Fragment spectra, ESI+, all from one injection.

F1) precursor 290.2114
{187.099, 5}
{188.107, 7} <C12H14NO+>
{202.122, 6}
{214.123, 6}
{215.130, 27}
{216.136, 11}
{228.138, 32} <C15H18NO+ loss of C3H10O>
{229.144, 7}
{230.153, 8} <C15H20NO+ loss of C3H8O>
{242.153, 12} <C16H20NO+ loss of C2H8O>
{243.161, 17}
{258.185, 100} <C17H24NO+ loss of CH4O>
{259.188, 16}
Identity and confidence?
Ion C18H28NO2+, likely [M+H]+ of C18H27NO2; structure open. Estimated probability 0.95. RT = 454 s

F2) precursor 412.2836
{202.128, 5}
{216.139, 5} <C14H18NO+>
{218.118, 5} <C13H16NO2+>
{234.149, 5} <C14H20NO2+>
{242.116, 3}
{270.148, 32} <C17H20NO2+>
{271.151, 12}
{284.163, 6} <C18H22NO2+>
{286.181, 6} <C18H24NO2+>
{312.236, 4}
{326.212, 97} <C21H28NO2+ loss of C5H10O>
{327.217, 25}
{328.218, 4}
{340.228, 21} <C22H30NO2+ loss of C4H8O>
{341.237, 5}
{392.260, 5}
{410.268, 31}
{412.284, 100} <precursor>
What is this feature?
Tentative composition C26H38NO3+. Estimated probability 0.78. RT = 465 s

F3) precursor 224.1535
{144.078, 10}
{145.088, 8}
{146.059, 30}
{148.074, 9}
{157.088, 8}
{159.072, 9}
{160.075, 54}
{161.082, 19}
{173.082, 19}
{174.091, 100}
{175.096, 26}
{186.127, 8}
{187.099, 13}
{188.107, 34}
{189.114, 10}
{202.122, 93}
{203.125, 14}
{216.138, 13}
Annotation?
Unassigned. RT = 471 s

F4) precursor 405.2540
{186.093, 6}
{188.103, 26}
{203.117, 42} <C12H15N2O+>
{204.120, 7}
{216.139, 11} <C14H18NO+>
{218.153, 7} <C14H20NO+>
{304.133, 9} <C20H18NO2+>
{332.165, 32} <C22H22NO2+ loss of C4H11N>
{333.164, 23}
{334.167, 23}
{347.175, 22} <C22H23N2O2+ loss of C4H10>
{348.180, 7}
{349.191, 100} <C22H25N2O2+ loss of C4H8>
{350.195, 30}
{373.199, 5}
{388.226, 10} <C26H30NO2+ loss of NH3>
{389.225, 7}
{405.253, 27} <precursor>
Annotation?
Composition C26H33N2O2+; not identified further. Estimated probability 0.93. RT = 474 s

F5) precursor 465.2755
{202.121, 7}
{375.207, 8} <C24H27N2O2+ loss of C4H10O2>
{387.207, 3}
{389.222, 17} <C25H29N2O2+ loss of C3H8O2>
{390.226, 8}
{391.204, 15}
{392.205, 4}
{403.202, 3}
{404.247, 4}
{417.218, 19} <C26H29N2O3+ loss of C2H8O>
{418.222, 6}
{419.270, 100} <C27H35N2O2+ loss of CH2O2>
{420.273, 29}
{421.280, 4}
{432.241, 38}
{433.245, 12}
{447.265, 26} <C28H35N2O3+ loss of H2O>
{448.269, 9}
What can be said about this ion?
Composition C28H37N2O4+; not identified further. Estimated probability 0.97. RT = 479 s

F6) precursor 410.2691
{178.120, 5}
{190.121, 5} <C12H16NO+>
{202.121, 10}
{232.132, 8} <C14H18NO2+>
{233.138, 2}
{310.217, 3} <C21H28NO+>
{324.193, 5} <C21H26NO2+ loss of C5H10O>
{336.196, 6} <C22H26NO2+ loss of C4H10O>
{338.211, 25} <C22H28NO2+ loss of C4H8O>
{339.212, 5}
{340.221, 3}
{354.206, 38} <C22H28NO3+ loss of C4H8>
{355.210, 11}
{368.258, 5} <C24H34NO2+ loss of C2H2O>
{392.256, 17} <C26H34NO2+ loss of H2O>
{393.262, 5}
{394.271, 8}
{410.269, 100} <precursor>
Which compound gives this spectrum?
Tentative composition C26H36NO3+. Estimated probability 0.51. RT = 481 s

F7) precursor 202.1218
{130.067, 4}
{131.073, 6}
{132.083, 7}
{133.051, 5}
{134.059, 11} <C8H8NO+ loss of C5H8>
{145.088, 16}
{146.064, 5}
{146.094, 9} <C10H12N+ loss of C3H4O>
{159.065, 11}
{160.076, 34} <C10H10NO+ loss of C3H6>
{161.080, 17}
{162.089, 5}
{173.081, 10}
{174.090, 100} <C11H12NO+ loss of C2H4>
{175.095, 17}
{188.105, 8} <C12H14NO+ loss of CH2>
{189.113, 9}
{202.122, 10}
Which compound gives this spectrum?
Composition C13H16NO+; not identified further. Estimated probability 1.00. RT = 482 s

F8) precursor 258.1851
{173.083, 11}
{174.092, 30} <C11H12NO+ loss of C6H12>
{186.090, 11} <C12H12NO+ loss of C5H12>
{187.099, 33}
{188.108, 31}
{198.127, 11} <C14H16N+ loss of C3H8O>
{200.107, 30} <C13H14NO+ loss of C4H10>
{201.113, 16}
{202.122, 31}
{214.122, 40} <C14H16NO+ loss of C3H8>
{215.129, 63}
{216.138, 22} <C14H18NO+ loss of C3H6>
{228.138, 100} <C15H18NO+ loss of C2H6>
{229.143, 17}
{230.155, 22} <C15H20NO+ loss of C2H4>
{242.152, 50} <C16H20NO+ loss of CH4>
{243.161, 29}
{258.185, 87} <precursor>
Annotation?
Composition C17H24NO+; not identified further. Estimated probability 0.99. RT = 483 s

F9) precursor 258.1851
{160.076, 10} <C10H10NO+ loss of C7H14>
{173.082, 11}
{174.091, 27} <C11H12NO+ loss of C6H12>
{187.099, 18}
{188.106, 24} <C12H14NO+ loss of C5H10>
{200.106, 25} <C13H14NO+ loss of C4H10>
{201.113, 15}
{202.121, 20}
{203.127, 8}
{214.123, 25} <C14H16NO+ loss of C3H8>
{215.130, 45}
{216.136, 16} <C14H18NO+ loss of C3H6>
{228.138, 100} <C15H18NO+ loss of C2H6>
{229.145, 16}
{230.152, 18} <C15H20NO+ loss of C2H4>
{242.152, 33} <C16H20NO+ loss of CH4>
{243.160, 19}
{258.186, 63} <precursor>
Identity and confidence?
Composition C17H24NO+; not identified further. Estimated probability 0.99. RT = 484 s

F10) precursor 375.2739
{71.086, 28} <C5H11+>
{81.070, 21} <C6H9+>
{85.101, 36} <C6H13+>
{95.085, 72} <C7H11+>
{97.099, 15}
{109.100, 54} <C8H13+>
{119.033, 25}
{123.116, 20} <C9H15+>
{137.132, 22} <C10H17+>
{151.145, 13}
{164.107, 38}
{221.227, 18} <C16H29+>
{239.236, 100} <C16H31O+>
{257.247, 75} <C16H33O2+>
{275.262, 19}
{322.180, 57}
{357.263, 31} <C20H37O5+ loss of H2O>
{360.232, 14}
What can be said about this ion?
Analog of Ceratodictyol (CCCCCCCCCCC(O)C=CCCCOCC(O)CO); mass difference +43.9898, +CO2. 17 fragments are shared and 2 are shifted. Likely C20H38O6, observed as [M+H]+. Treat the relationship as a lead only. RT = 491 s

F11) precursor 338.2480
{121.102, 8} <C9H13+>
{123.117, 11} <C9H15+>
{147.116, 11} <C11H15+>
{150.090, 19} <C9H12NO+>
{164.110, 14}
{174.091, 49} <C11H12NO+>
{188.105, 10} <C12H14NO+>
{201.163, 8} <C15H21+>
{202.122, 100}
{204.138, 11} <C13H18NO+>
{216.137, 17} <C14H18NO+>
{226.120, 8} <C15H16NO+>
{254.156, 13}
{268.167, 12} <C18H22NO+ loss of C5H10>
{280.169, 11} <C19H22NO+ loss of C4H10>
{282.185, 21} <C19H24NO+ loss of C4H8>
{295.196, 8}
{338.247, 83} <precursor>
Annotation?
Composition C23H32NO+; not identified further. Estimated probability 0.96. RT = 496 s

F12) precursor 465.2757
{202.123, 10}
{216.138, 12} <C14H18NO+>
{217.134, 13} <C13H17N2O+>
{363.206, 11} <C23H27N2O2+>
{375.206, 6} <C24H27N2O2+ loss of C4H10O2>
{389.222, 8} <C25H29N2O2+ loss of C3H8O2>
{391.201, 8} <C24H27N2O3+ loss of C4H10O>
{404.245, 20}
{405.251, 9} <C26H33N2O2+ loss of C2H4O2>
{417.218, 14} <C26H29N2O3+ loss of C2H8O>
{419.270, 100} <C27H35N2O2+ loss of CH2O2>
{420.272, 33}
{427.266, 8}
{432.241, 51}
{433.243, 16}
{445.286, 9}
{447.265, 60} <C28H35N2O3+ loss of H2O>
{448.267, 19}
What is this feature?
Composition C28H37N2O4+; not identified further. Estimated probability 0.97. RT = 500 s

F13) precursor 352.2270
{107.048, 11} <C7H7O+>
{108.046, 6}
{135.078, 10}
{136.075, 14} <C8H10NO+>
{137.081, 9}
{162.090, 27} <C10H12NO+>
{187.145, 6}
{200.116, 9}
{201.122, 8}
{202.122, 4}
{215.142, 7} <C15H19O+>
{294.149, 17} <C19H20NO2+ loss of C4H10>
{295.156, 23}
{322.179, 72} <C21H24NO2+ loss of C2H6>
{323.184, 17}
{324.233, 6} <C22H30NO+ loss of CO>
{337.204, 15}
{352.227, 100} <precursor>
What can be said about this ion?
Composition C23H30NO2+; not identified further. Estimated probability 0.94. RT = 512 s

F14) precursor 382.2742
{165.127, 15} <C11H17O+>
{201.115, 12}
{202.122, 34}
{215.129, 8}
{217.145, 7}
{228.138, 79} <C15H18NO+>
{229.141, 14}
{230.153, 14} <C15H20NO+>
{244.133, 34} <C15H18NO2+>
{282.184, 11} <C19H24NO+>
{304.205, 8} <C22H26N+ loss of C3H10O2>
{320.202, 6} <C22H26NO+ loss of C3H10O>
{334.216, 12} <C23H28NO+ loss of C2H8O>
{335.222, 8}
{349.240, 12}
{364.263, 63} <C25H34NO+ loss of H2O>
{365.267, 18}
{382.274, 100} <precursor>
What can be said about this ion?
Tentative composition C25H36NO2+. Estimated probability 0.89. RT = 528 s

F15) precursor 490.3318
{165.090, 5} <C10H13O2+>
{183.101, 3} <C10H15O3+>
{202.123, 32}
{203.126, 5}
{216.137, 2} <C14H18NO+>
{272.160, 2}
{310.215, 2} <C21H28NO+>
{314.174, 4} <C19H24NO3+>
{324.233, 3} <C22H30NO+>
{325.240, 4}
{335.234, 3} <C24H31O+>
{353.247, 3} <C24H33O2+>
{432.290, 2} <C29H38NO2+ loss of C3H6O>
{472.321, 22} <C32H42NO2+ loss of H2O>
{473.323, 8}
{474.314, 2}
{488.316, 10}
{490.332, 100} <precursor>
What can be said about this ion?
Precursor ion composition C32H44NO3+; no structure assigned. RT = 538 s

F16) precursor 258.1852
{173.083, 11}
{174.090, 19} <C11H12NO+ loss of C6H12>
{186.128, 13} <C13H16N+ loss of C4H8O>
{187.099, 15}
{188.107, 31} <C12H14NO+ loss of C5H10>
{198.127, 15} <C14H16N+ loss of C3H8O>
{200.107, 31} <C13H14NO+ loss of C4H10>
{201.112, 18}
{202.120, 27}
{214.123, 38} <C14H16NO+ loss of C3H8>
{215.129, 62}
{216.137, 22} <C14H18NO+ loss of C3H6>
{228.138, 100} <C15H18NO+ loss of C2H6>
{229.144, 27}
{230.152, 18} <C15H20NO+ loss of C2H4>
{242.151, 44} <C16H20NO+ loss of CH4>
{243.161, 23}
{258.184, 91} <precursor>
Identity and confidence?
Composition C17H24NO+; not identified further. Estimated probability 0.99. RT = 572 s

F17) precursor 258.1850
{174.091, 13} <C11H12NO+ loss of C6H12>
{186.092, 7} <C12H12NO+ loss of C5H12>
{186.127, 10} <C13H16N+ loss of C4H8O>
{187.099, 21}
{188.106, 20} <C12H14NO+ loss of C5H10>
{198.127, 10} <C14H16N+ loss of C3H8O>
{200.107, 23} <C13H14NO+ loss of C4H10>
{201.114, 11}
{202.122, 17}
{214.122, 29} <C14H16NO+ loss of C3H8>
{215.130, 61}
{216.136, 20} <C14H18NO+ loss of C3H6>
{228.138, 100} <C15H18NO+ loss of C2H6>
{229.143, 21}
{230.152, 20} <C15H20NO+ loss of C2H4>
{242.153, 39} <C16H20NO+ loss of CH4>
{243.161, 19}
{258.185, 83} <precursor>
What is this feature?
Composition C17H24NO+; not identified further. Estimated probability 0.99. RT = 574 s

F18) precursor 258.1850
{174.090, 15} <C11H12NO+ loss of C6H12>
{186.091, 9} <C12H12NO+ loss of C5H12>
{186.127, 8} <C13H16N+ loss of C4H8O>
{187.099, 21}
{188.106, 21} <C12H14NO+ loss of C5H10>
{198.127, 8} <C14H16N+ loss of C3H8O>
{200.107, 23} <C13H14NO+ loss of C4H10>
{201.113, 13}
{202.122, 14}
{214.122, 31} <C14H16NO+ loss of C3H8>
{215.130, 58}
{216.136, 17} <C14H18NO+ loss of C3H6>
{228.138, 100} <C15H18NO+ loss of C2H6>
{229.142, 20}
{230.153, 18} <C15H20NO+ loss of C2H4>
{242.154, 40} <C16H20NO+ loss of CH4>
{243.161, 19}
{258.185, 69} <precursor>
Annotation?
Composition C17H24NO+; not identified further. Estimated probability 0.99. RT = 575 s

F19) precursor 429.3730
{137.097, 7}
{149.096, 9} <C10H13O+>
{163.112, 11} <C11H15O+>
{164.083, 10}
{165.090, 100} <C10H13O2+>
{166.093, 12}
{175.111, 6} <C12H15O+>
{177.090, 5} <C11H13O2+>
{177.125, 5}
{179.103, 5}
{191.108, 11}
{205.119, 15}
{206.126, 4}
{219.138, 11} <C14H19O2+>
{229.173, 5}
{247.168, 5} <C16H23O2+>
{429.371, 13} <precursor>
Best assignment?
Composition C29H49O2+; not identified further. Estimated probability 0.98. RT = 592 s.
Ranked candidates for C29H48O2 [M+H]+: Cc1c(C)c2c(c(C)c1O)CCC(C)(C=CCC(C)CCCC(C)CCCC(C)C)O2 (0.26); something else (0.74)

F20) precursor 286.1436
{115.053, 29} <C9H7+>
{116.057, 4}
{116.972, 7}
{131.049, 5}
{135.043, 37} <C8H7O2+>
{143.048, 26} <C10H7O+>
{151.101, 6}
{171.043, 31} <C11H7O2+>
{172.045, 5}
{173.058, 9} <C11H9O2+>
{201.054, 100} <C12H9O3+ loss of C5H11N>
{202.059, 14}
{210.884, 5}
{220.871, 5}
{228.892, 7}
{246.904, 5}
{284.293, 5}
{286.142, 19} <precursor>
Which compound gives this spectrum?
Formula C17H19NO3, ion [M+H]+. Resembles Piperine (O=C(C=CC=Cc1ccc2c(c1)OCO2)N1CCCCC1) but not peak for peak; possibly an isomer. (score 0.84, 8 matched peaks). RT = 595 s

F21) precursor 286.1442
{115.054, 14} <C9H7+>
{116.971, 6}
{135.042, 35} <C8H7O2+>
{136.047, 6}
{143.048, 29} <C10H7O+>
{159.044, 10} <C10H7O2+>
{171.042, 21} <C11H7O2+>
{173.059, 8} <C11H9O2+>
{201.054, 100} <C12H9O3+ loss of C5H11N>
{202.057, 10}
{210.885, 8}
{215.894, 6}
{228.892, 6}
{230.891, 5}
{233.900, 8}
{238.877, 7}
{271.118, 6}
{286.145, 11} <precursor>
Which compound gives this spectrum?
Tentative: Piperine (C17H19NO3, [M+H]+), O=C(C=CC=Cc1ccc2c(c1)OCO2)N1CCCCC1, or a close isomer. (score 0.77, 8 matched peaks). RT = 627 s

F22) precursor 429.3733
{135.082, 7}
{137.096, 8} <C9H13O+>
{149.091, 9}
{163.112, 10} <C11H15O+>
{164.082, 12}
{165.090, 100} <C10H13O2+>
{166.095, 18}
{173.133, 5} <C13H17+>
{177.091, 16} <C11H13O2+>
{191.106, 14} <C12H15O2+>
{191.139, 4}
{205.121, 25} <C13H17O2+>
{215.148, 7}
{219.139, 13} <C14H19O2+>
{233.153, 8} <C15H21O2+>
{247.167, 5} <C16H23O2+>
{275.206, 6}
{429.372, 11} <precursor>
Annotation?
Composition C29H49O2+; not identified further. Estimated probability 0.98. RT = 656 s.
Ranked candidates for C29H48O2 [M+H]+: Cc1c(C)c2c(c(C)c1O)CCC(C)(C=CCC(C)CCCC(C)CCCC(C)C)O2 (0.26); something else (0.74)

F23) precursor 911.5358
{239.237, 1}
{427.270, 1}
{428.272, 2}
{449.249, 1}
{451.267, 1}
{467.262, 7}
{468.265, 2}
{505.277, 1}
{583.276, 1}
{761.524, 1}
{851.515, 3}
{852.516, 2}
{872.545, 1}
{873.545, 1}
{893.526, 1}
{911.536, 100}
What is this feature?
Unknown. RT = 670 s

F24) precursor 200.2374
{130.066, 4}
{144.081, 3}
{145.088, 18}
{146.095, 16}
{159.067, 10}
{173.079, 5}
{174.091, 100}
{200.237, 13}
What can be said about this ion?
Unknown. RT = 782 s

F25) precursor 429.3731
{95.084, 3}
{107.086, 3}
{109.100, 4}
{137.094, 3}
{149.096, 12} <C10H13O+>
{163.110, 8} <C11H15O+>
{164.085, 6}
{165.091, 100} <C10H13O2+>
{166.093, 14}
{175.113, 5} <C12H15O+>
{177.091, 18} <C11H13O2+>
{187.110, 3}
{191.104, 10}
{201.127, 4} <C14H17O+>
{203.106, 5} <C13H15O2+>
{205.120, 11} <C13H17O2+>
{206.124, 4}
{429.368, 12} <precursor>
Annotation?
Composition C29H49O2+; not identified further. Likely class: Prenol lipids. Estimated probability 0.98. RT = 793 s

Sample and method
Source given for the study: food metagenome
Acquired on: maXis
Preparation in this study: Ethanol extraction of food and beverage samples; C18 reversed-phase UHPLC; Bruker maXis Impact Q-TOF; positive polarity LC-MS/MS with ramped collision energies.
Material: food and beverage
Extract: ethanol
Method: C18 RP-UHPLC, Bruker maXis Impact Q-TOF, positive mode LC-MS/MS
Data set: Global Foodomics dataset 3500
Keywords: food
MassIVE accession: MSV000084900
